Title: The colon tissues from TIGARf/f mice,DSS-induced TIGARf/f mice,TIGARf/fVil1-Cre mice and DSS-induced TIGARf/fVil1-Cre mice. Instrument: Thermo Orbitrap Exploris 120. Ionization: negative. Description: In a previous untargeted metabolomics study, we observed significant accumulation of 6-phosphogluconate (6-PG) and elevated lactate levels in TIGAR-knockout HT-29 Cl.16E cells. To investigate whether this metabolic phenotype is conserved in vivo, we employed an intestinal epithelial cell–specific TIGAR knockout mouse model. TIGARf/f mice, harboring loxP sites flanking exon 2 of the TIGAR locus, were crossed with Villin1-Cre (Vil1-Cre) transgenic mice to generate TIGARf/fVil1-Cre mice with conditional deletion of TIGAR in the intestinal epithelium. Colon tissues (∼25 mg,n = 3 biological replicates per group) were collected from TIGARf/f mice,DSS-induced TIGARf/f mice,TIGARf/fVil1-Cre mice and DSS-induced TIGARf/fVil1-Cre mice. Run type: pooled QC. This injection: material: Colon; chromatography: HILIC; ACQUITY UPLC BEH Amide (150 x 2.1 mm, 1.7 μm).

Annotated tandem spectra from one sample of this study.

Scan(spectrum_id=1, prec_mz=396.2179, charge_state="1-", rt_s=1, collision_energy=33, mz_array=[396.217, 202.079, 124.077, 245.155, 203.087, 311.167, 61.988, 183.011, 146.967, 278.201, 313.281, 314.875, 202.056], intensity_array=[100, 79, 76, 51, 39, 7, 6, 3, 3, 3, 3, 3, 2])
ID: Formula C24H31NO4 ([M-H]-), rings plus double bonds: 10. No structure assigned.
Peak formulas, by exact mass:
  396.217 C24H30NO4- (precursor)
  245.155 C16H21O2-
  124.077 C7H10NO-

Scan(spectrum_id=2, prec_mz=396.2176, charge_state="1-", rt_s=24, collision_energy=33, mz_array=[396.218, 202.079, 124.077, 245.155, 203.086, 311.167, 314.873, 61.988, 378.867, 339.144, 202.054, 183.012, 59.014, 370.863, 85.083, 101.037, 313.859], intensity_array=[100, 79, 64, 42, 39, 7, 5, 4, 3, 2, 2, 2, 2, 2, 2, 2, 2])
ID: C24H30NO4- fits the precursor and fragments; [M-H]- of C24H31NO4. Structure not assigned.
Peak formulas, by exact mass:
  396.218 C24H30NO4- (precursor)
  245.155 C16H21O2-
  124.077 C7H10NO-

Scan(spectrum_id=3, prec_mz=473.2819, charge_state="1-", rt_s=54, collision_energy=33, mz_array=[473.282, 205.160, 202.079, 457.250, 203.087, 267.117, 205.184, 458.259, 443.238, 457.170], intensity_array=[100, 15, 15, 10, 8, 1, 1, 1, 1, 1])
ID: C28H42O4P-; most likely C28H43O4P as [M-H]-. No structure assigned.
Peak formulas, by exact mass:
  473.282 C28H42O4P- (precursor)
  457.250 C27H38O4P- loss of CH4
  205.160 C14H21O-
Chance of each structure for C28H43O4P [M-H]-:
  bis(2,4-ditert-butylphenyl) hydrogen phosphate, CC(C)(C)c1ccc(OP(=O)(O)Oc2ccc(C(C)(C)C)cc2C(C)(C)C)c(C(C)(C)C)c1: 0.24
  bis(3,5-ditert-butyl-4-hydroxyphenyl)phosphinic acid, CC(C)(C)c1cc(P(=O)(O)c2cc(C(C)(C)C)c(O)c(C(C)(C)C)c2)cc(C(C)(C)C)c1O: 0.22
  bis(3,5-ditert-butylphenyl) hydrogen phosphate, CC(C)(C)c1cc(OP(=O)(O)Oc2cc(C(C)(C)C)cc(C(C)(C)C)c2)cc(C(C)(C)C)c1: 0.09
  CC(C)(C)CC(C)(C)c1ccc(OP(=O)(O)Oc2ccc(C(C)(C)CC(C)(C)C)cc2)cc1: 0.06
  something else: 0.39

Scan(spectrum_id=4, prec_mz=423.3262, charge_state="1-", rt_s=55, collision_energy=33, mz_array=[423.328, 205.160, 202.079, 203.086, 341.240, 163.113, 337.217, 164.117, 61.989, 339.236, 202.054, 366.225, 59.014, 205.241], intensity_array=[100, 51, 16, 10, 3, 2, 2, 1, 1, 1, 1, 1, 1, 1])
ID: C29H43O2-; most likely C29H44O2 as [M-H]-. No structure assigned. Class: Benzene and substituted derivatives.
Peak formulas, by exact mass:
  423.328 C29H43O2- (precursor)
  337.217 C23H29O2- loss of C6H14
  205.160 C14H21O-
  163.113 C11H15O-
Chance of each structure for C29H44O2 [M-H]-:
  CC(C)(C)c1cc(Cc2cc(C(C)(C)C)cc(C(C)(C)C)c2O)c(O)c(C(C)(C)C)c1: 0.19
  Antioxidant 702, CC(C)(C)c1cc(Cc2cc(C(C)(C)C)c(O)c(C(C)(C)C)c2)cc(C(C)(C)C)c1O: 0.14
  CC(C)Cc1cc(Cc2cc(CC(C)C)c(O)cc2CC(C)C)c(CC(C)C)cc1O: 0.10
  CC(C)(C)CC(C)(C)c1ccc(O)c(Cc2cc(C(C)(C)CC(C)(C)C)ccc2O)c1: 0.09
  CC(C)(C)c1cc(Cc2cc(C(C)(C)C)c(O)cc2C(C)(C)C)c(C(C)(C)C)cc1O: 0.08
  something else: 0.40

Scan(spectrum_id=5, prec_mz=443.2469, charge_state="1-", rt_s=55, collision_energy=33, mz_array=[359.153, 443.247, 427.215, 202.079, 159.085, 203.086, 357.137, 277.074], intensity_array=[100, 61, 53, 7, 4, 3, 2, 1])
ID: Level 4: C23H39O6S-.
Peak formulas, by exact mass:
  443.247 C23H39O6S- (precursor)
  427.215 C22H35O6S- loss of CH4
  359.153 C17H27O6S- loss of C6H12

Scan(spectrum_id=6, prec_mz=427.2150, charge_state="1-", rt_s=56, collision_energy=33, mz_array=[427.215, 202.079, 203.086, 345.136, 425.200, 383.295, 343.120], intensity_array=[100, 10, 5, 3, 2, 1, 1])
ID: Level 4: C23H28FN4O3-.
Peak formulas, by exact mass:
  427.215 C23H28FN4O3- (precursor)
  345.136 C17H18FN4O3- loss of C6H10
  343.120 C17H16FN4O3- loss of C6H12

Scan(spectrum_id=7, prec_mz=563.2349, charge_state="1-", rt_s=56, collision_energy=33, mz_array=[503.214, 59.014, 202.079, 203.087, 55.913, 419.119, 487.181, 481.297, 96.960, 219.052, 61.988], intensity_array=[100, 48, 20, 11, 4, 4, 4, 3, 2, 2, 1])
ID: Best ion formula, uncertain: C25H39O14-.
Peak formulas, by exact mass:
  503.214 C23H35O12- loss of C2H4O2
  419.119 C17H23O12-
  59.014 C2H3O2-

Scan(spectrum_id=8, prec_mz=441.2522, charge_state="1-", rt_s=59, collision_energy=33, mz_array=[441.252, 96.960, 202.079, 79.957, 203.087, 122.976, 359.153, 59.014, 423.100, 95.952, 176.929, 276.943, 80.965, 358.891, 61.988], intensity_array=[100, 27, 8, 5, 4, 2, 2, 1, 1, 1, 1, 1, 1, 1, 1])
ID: Composition C20H41O8S-; not identified further. Class: Organic sulfuric acids and derivatives.
Peak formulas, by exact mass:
  441.252 C20H41O8S- (precursor)
  122.976 C2H3O4S-
  96.960 HO4S-
  59.014 C2H3O2-
